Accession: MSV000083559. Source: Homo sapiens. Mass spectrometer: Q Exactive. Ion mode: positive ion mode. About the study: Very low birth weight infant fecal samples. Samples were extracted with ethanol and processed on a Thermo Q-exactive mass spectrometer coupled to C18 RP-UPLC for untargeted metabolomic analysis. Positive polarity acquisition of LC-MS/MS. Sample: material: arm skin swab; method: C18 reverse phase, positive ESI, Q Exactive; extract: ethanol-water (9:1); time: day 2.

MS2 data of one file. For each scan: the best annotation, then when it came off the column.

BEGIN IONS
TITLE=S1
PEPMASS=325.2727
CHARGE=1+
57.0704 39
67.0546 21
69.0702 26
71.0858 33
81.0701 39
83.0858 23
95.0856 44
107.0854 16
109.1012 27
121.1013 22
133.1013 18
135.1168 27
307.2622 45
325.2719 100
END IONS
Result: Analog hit: 8-hydroxy-8-(3-octyloxiran-2-yl)octanoic acid | CCCCCCCCC1OC1C(O)CCCCCCC(=O)O | [M+H-H2O]+ | delta +28.0313 | +C2H4. That gives C20H37O3+. Most simply C2H4 more (chain two carbons longer, or two methyls), position undetermined. The scaffold is a hypothesis. Eluted at 4.9 min.
Peak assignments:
57.0704 = C4H9+
67.0546 = C5H7+
69.0702 = C5H9+
71.0858 = C5H11+
81.0701 = C6H9+
83.0858 = C6H11+
95.0856 = C7H11+
107.0854 = C8H11+
109.1012 = C8H13+
121.1013 = C9H13+
133.1013 = C10H13+
135.1168 = C10H15+
307.2622 = C20H35O2+
325.2719 = C20H37O3+ (precursor)

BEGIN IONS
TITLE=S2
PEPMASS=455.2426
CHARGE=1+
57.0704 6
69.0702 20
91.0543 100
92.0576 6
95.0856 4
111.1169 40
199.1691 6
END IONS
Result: Ion formula C27H35O6+; adduct and structure open. Likely class: Benzene and substituted derivatives. Eluted at 5.0 min.
Peak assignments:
57.0704 = C4H9+
69.0702 = C5H9+
91.0543 = C7H7+
95.0856 = C7H11+
111.1169 = C8H15+
199.1691 = C12H23O2+

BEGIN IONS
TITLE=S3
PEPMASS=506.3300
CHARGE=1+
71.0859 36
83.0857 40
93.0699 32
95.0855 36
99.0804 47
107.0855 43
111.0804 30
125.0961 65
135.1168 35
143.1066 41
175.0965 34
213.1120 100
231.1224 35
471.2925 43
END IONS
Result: Best ion formula, uncertain: C25H48NO9+. Eluted at 4.1 min.
Peak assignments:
71.0859 = C5H11+
83.0857 = C6H11+
93.0699 = C7H9+
95.0855 = C7H11+
99.0804 = C6H11O+
107.0855 = C8H11+
111.0804 = C7H11O+
135.1168 = C10H15+
143.1066 = C8H15O2+
175.0965 = C8H15O4+
213.1120 = C11H17O4+
231.1224 = C11H19O5+
471.2925 = C25H43O8+

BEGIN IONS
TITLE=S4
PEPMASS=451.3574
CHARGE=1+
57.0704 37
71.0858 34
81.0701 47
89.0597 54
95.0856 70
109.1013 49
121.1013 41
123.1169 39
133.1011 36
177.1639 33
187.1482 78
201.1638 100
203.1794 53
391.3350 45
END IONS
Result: Ion formula C31H47O2+; adduct and structure open. Likely class: Prenol lipids. Eluted at 5.5 min.
Peak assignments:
57.0704 = C4H9+
71.0858 = C5H11+
81.0701 = C6H9+
95.0856 = C7H11+
109.1013 = C8H13+
121.1013 = C9H13+
123.1169 = C9H15+
133.1011 = C10H13+
177.1639 = C13H21+
187.1482 = C14H19+
201.1638 = C15H21+
203.1794 = C15H23+
391.3350 = C29H43+
Candidates, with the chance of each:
methyl betulonate, C=C(C)C1CCC2(C(=O)OC)CCC3(C)C(CCC4C5(C)CCC(=O)C(C)(C)C5CCC43C)C12 as [M+H-H2O]+: 0.13
CC(=O)OC1CCC2(C)C(CCC3(C)C2CC=C2C4=C(C=CC4C(C)C)CCC23C)C1(C)C as [M+H]+ (in silico): 0.04
not listed: 0.83

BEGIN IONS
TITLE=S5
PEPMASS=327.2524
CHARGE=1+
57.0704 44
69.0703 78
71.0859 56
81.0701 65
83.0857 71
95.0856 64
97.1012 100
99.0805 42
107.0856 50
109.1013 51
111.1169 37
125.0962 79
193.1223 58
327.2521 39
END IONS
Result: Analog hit: FA 18:1 | [M+H]+ | delta +43.9898 | +CO2. That gives C19H34O4 ([M+H]+). The scaffold is a hypothesis. Eluted at 3.9 min.
Peak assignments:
57.0704 = C4H9+
69.0703 = C5H9+
71.0859 = C5H11+
81.0701 = C6H9+
83.0857 = C6H11+
95.0856 = C7H11+
97.1012 = C7H13+
99.0805 = C6H11O+
107.0856 = C8H11+
109.1013 = C8H13+
111.1169 = C8H15+
327.2521 = C19H35O4+ (precursor)

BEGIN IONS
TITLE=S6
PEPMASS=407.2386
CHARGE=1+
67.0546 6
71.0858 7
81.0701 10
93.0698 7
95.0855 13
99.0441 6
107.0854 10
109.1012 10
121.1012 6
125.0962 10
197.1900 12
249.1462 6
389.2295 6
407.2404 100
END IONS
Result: Best ion formula, uncertain: C21H36NaO6+. This ion alone may not settle the call. Eluted at 3.7 min.
Peak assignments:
67.0546 = C5H7+
71.0858 = C5H11+
81.0701 = C6H9+
93.0698 = C7H9+
95.0855 = C7H11+
99.0441 = C5H7O2+
107.0854 = C8H11+
109.1012 = C8H13+
121.1012 = C9H13+
197.1900 = C13H25O+
249.1462 = C13H22NaO3+
389.2295 = C21H34NaO5+
407.2404 = C21H36NaO6+ (precursor)
